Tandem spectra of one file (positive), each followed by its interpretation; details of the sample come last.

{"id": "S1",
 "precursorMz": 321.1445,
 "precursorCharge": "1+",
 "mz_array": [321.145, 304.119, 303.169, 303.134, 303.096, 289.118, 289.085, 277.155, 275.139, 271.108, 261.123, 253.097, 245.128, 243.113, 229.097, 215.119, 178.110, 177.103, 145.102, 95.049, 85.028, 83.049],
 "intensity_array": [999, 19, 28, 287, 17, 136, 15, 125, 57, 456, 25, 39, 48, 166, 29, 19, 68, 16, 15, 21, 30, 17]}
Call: Ion C16H21N2O5+, likely [M+H]+ of C16H20N2O5; structure open. (p = 0.79). tR 206 s.
Peak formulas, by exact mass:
85.028 C4H5O2+
95.049 C6H7O+
178.110 C10H14N2O+•
229.097 C13H13N2O2+ loss of C3H8O3
243.113 C14H15N2O2+ loss of C2H6O3
245.128 C14H17N2O2+ loss of C2H4O3
253.097 C15H13N2O2+ loss of CH8O3
261.123 C14H17N2O3+ loss of C2H4O2
271.108 C15H15N2O3+ loss of CH6O2
275.139 C15H19N2O3+ loss of CH2O2
277.155 C15H21N2O3+ loss of CO2
289.118 C15H17N2O4+ loss of CH4O
303.134 C16H19N2O4+ loss of H2O
304.119 C16H18NO5+ loss of NH3
321.145 precursor

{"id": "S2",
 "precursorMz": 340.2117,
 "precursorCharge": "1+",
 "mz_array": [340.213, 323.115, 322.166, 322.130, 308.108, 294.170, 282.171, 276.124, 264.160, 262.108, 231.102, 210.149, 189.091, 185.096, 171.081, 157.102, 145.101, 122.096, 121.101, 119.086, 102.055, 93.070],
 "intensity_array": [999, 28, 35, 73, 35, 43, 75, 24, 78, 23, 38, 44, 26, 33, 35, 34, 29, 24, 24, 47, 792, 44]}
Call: Ion formula probably C18H30NO5+. This ion alone may not settle the call. (p = 0.76). tR 207 s.
Peak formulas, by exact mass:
93.070 C7H9+
102.055 C4H8NO2+
119.086 C9H11+
157.102 C12H13+
171.081 C12H11O+
185.096 C13H13O+
210.149 C12H20NO2+
264.160 C15H22NO3+ loss of C3H8O2
282.171 C15H24NO4+ loss of C3H6O
294.170 C16H24NO4+ loss of C2H6O
340.213 precursor

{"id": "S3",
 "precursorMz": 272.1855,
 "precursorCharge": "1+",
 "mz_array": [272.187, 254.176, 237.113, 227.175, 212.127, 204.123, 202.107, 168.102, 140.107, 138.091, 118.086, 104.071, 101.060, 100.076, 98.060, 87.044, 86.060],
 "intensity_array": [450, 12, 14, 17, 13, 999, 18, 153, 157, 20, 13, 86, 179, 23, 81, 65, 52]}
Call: Ion formula probably C14H26NO4+. (p = 0.80). tR 208 s.
Peak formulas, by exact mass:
86.060 C4H8NO+
87.044 C4H7O2+
98.060 C5H8NO+
101.060 C5H9O2+
104.071 C4H10NO2+
140.107 C8H14NO+
168.102 C9H14NO2+
204.123 C9H18NO4+ loss of C5H8
272.187 precursor

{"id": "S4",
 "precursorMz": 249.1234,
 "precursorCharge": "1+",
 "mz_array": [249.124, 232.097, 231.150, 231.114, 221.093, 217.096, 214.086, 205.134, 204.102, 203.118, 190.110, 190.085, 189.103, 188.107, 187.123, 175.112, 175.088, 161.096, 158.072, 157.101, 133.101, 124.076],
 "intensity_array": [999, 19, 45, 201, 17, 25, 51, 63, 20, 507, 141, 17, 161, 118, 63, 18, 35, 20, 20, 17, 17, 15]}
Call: Ion formula C13H17N2O3+; adduct and structure open. (p = 0.99). tR 210 s.
Peak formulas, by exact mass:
175.088 C10H11N2O+ loss of C3H6O2
187.123 C12H15N2+ loss of CH2O3
188.107 C12H14NO+ loss of CH3NO2
189.103 C11H13N2O+ loss of C2H4O2
190.110 C11H14N2O+•
203.118 C12H15N2O+ loss of CH2O2
205.134 C12H17N2O+ loss of CO2
214.086 C13H12NO2+ loss of H2O + NH3
231.114 C13H15N2O2+ loss of H2O
249.124 precursor

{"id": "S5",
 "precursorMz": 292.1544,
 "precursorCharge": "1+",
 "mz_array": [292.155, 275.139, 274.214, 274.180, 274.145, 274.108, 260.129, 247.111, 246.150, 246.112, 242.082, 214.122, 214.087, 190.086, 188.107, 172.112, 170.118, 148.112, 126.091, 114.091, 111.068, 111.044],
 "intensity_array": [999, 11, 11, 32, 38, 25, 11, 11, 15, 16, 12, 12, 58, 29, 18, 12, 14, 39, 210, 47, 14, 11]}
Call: Ion formula C16H22NO4+; adduct and structure open. (p = 0.99). tR 213 s.
Peak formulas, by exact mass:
111.044 C6H7O2+
114.091 C6H12NO+
126.091 C7H12NO+
148.112 C10H14N+
170.118 C9H16NO2+
172.112 C12H14N+
188.107 C12H14NO+
190.086 C11H12NO2+
214.087 C13H12NO2+ loss of C3H10O2
214.122 C14H16NO+ loss of C2H6O3
246.112 C14H16NO3+ loss of C2H6O
260.129 C15H18NO3+ loss of CH4O
274.145 C16H20NO3+ loss of H2O
292.155 precursor

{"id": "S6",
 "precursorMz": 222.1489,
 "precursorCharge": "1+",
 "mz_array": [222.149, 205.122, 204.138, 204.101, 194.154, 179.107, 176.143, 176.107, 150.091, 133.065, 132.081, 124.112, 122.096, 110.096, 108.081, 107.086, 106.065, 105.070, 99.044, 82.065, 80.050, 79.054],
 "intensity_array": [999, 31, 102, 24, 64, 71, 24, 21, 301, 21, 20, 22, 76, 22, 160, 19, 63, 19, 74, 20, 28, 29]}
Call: Ion formula C13H20NO2+; adduct and structure open. (p = 1.00). tR 216 s.
Peak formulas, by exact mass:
79.054 C6H7+
80.050 C5H6N+
82.065 C5H8N+
99.044 C5H7O2+
105.070 C8H9+
106.065 C7H8N+
107.086 C8H11+
108.081 C7H10N+
110.096 C7H12N+
122.096 C8H12N+
124.112 C8H14N+ loss of C5H6O2
132.081 C9H10N+ loss of C4H10O2
133.065 C9H9O+ loss of C4H11NO
150.091 C9H12NO+ loss of C4H8O
176.107 C11H14NO+ loss of C2H6O
176.143 C12H18N+ loss of CH2O2
179.107 C11H15O2+ loss of C2H5N
194.154 C12H20NO+ loss of CO
204.138 C13H18NO+ loss of H2O
205.122 C13H17O2+ loss of NH3
222.149 precursor

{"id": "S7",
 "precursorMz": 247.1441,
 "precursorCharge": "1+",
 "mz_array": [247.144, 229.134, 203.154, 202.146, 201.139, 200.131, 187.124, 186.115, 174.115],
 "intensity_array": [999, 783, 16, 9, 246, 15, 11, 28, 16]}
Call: Ion formula C14H19N2O2+; adduct and structure open. (p = 1.00). tR 218 s.
Peak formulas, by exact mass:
201.139 C13H17N2+ loss of CH2O2
229.134 C14H17N2O+ loss of H2O
247.144 precursor

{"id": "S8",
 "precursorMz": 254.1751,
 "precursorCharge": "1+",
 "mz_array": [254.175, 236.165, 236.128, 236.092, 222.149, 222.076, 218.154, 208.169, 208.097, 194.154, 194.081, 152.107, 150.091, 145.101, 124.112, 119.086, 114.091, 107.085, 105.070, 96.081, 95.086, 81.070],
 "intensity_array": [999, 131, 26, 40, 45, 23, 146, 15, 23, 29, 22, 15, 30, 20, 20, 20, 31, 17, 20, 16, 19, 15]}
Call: Ion formula C14H24NO3+; adduct and structure open. (p = 0.99). tR 219 s.
Peak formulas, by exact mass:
81.070 C6H9+
95.086 C7H11+
96.081 C6H10N+
105.070 C8H9+
107.085 C8H11+
114.091 C6H12NO+
119.086 C9H11+
124.112 C8H14N+
145.101 C11H13+
150.091 C9H12NO+
152.107 C9H14NO+
194.154 C12H20NO+ loss of C2H4O2
208.169 C13H22NO+ loss of CH2O2
218.154 C14H20NO+ loss of 2 H2O
222.149 C13H20NO2+ loss of CH4O
236.165 C14H22NO2+ loss of H2O
254.175 precursor

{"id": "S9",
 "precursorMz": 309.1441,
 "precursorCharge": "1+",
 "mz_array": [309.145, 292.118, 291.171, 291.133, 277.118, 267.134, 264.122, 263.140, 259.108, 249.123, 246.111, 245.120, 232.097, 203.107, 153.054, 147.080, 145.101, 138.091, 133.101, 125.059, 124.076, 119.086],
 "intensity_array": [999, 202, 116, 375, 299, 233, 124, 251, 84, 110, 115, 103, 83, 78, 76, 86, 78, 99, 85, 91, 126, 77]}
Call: Ion formula C15H21N2O5+; adduct and structure open. (p = 0.99). tR 220 s.
Peak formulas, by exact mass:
119.086 C9H11+
124.076 C7H10NO+
125.059 C7H9O2+
133.101 C10H13+
138.091 C8H12NO+
145.101 C11H13+
147.080 C10H11O+
153.054 C8H9O3+
203.107 C13H15O2+
232.097 C13H14NO3+ loss of C2H7NO2
249.123 C13H17N2O3+ loss of C2H4O2
259.108 C14H15N2O3+ loss of CH6O2
264.122 C14H18NO4+ loss of CH3NO
267.134 C13H19N2O4+ loss of C2H2O
277.118 C14H17N2O4+ loss of CH4O
291.133 C15H19N2O4+ loss of H2O
292.118 C15H18NO5+ loss of NH3
309.145 precursor

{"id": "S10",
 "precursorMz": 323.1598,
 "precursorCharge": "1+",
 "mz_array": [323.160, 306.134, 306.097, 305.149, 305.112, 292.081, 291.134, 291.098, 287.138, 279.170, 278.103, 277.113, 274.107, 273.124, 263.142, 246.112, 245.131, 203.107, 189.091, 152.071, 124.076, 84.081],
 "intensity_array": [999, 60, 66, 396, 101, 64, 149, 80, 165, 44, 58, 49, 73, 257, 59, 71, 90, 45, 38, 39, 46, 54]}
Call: Ion formula C16H23N2O5+; adduct and structure open. (p = 0.98). tR 220 s.
Peak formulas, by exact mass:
84.081 C5H10N+
124.076 C7H10NO+
152.071 C8H10NO2+
189.091 C12H13O2+
203.107 C13H15O2+
246.112 C14H16NO3+ loss of C2H7NO2
273.124 C15H17N2O3+ loss of CH6O2
274.107 C15H16NO4+ loss of CH7NO
278.103 C14H16NO5+ loss of C2H7N
279.170 C15H23N2O3+ loss of CO2
291.134 C15H19N2O4+ loss of CH4O
305.149 C16H21N2O4+ loss of H2O
306.134 C16H20NO5+ loss of NH3
323.160 precursor

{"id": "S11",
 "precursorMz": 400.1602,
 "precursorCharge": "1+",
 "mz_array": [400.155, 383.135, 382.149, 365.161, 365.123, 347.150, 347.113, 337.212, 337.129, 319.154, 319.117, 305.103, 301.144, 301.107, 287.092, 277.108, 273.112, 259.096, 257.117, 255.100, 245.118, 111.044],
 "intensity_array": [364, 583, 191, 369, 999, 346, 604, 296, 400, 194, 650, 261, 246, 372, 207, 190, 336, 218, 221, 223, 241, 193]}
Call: Ion formula C18H26NO9+; adduct and structure open. (p = 1.00). tR 221 s.
Peak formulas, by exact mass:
111.044 C6H7O2+
245.118 C15H17O3+
257.117 C16H17O3+
259.096 C15H15O4+
273.112 C16H17O4+
287.092 C16H15O5+
301.107 C17H17O5+ loss of CH9NO4
305.103 C16H17O6+ loss of C2H9NO3
319.117 C17H19O6+ loss of CH7NO3
337.129 C17H21O7+ loss of CH5NO2
347.113 C18H19O7+ loss of 2 H2O + NH3
365.123 C18H21O8+ loss of H2O + NH3
382.149 C18H24NO8+ loss of H2O
383.135 C18H23O9+ loss of NH3

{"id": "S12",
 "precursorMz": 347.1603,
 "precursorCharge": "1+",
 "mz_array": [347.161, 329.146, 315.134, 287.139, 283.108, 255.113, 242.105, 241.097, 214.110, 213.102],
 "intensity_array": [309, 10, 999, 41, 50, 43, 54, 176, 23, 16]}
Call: Ion formula C18H23N2O5+; adduct and structure open. (p = 1.00). tR 228 s.
Peak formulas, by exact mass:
241.097 C14H13N2O2+
255.113 C15H15N2O2+ loss of C3H8O3
283.108 C16H15N2O3+ loss of C2H8O2
287.139 C16H19N2O3+ loss of C2H4O2
315.134 C17H19N2O4+ loss of CH4O
347.161 precursor

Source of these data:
Source given for the study: environmental samples
Mass spectrometer: Q Exactive
Study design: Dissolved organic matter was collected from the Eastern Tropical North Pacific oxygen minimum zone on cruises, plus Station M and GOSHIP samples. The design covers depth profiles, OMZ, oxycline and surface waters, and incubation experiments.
Material: dissolved organic matter from seawater (PPL extract)
Method: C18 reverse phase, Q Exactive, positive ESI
Extract: solid phase extraction (PPL), methanol
Study: Lab ETNP 2017 and 2018
MassIVE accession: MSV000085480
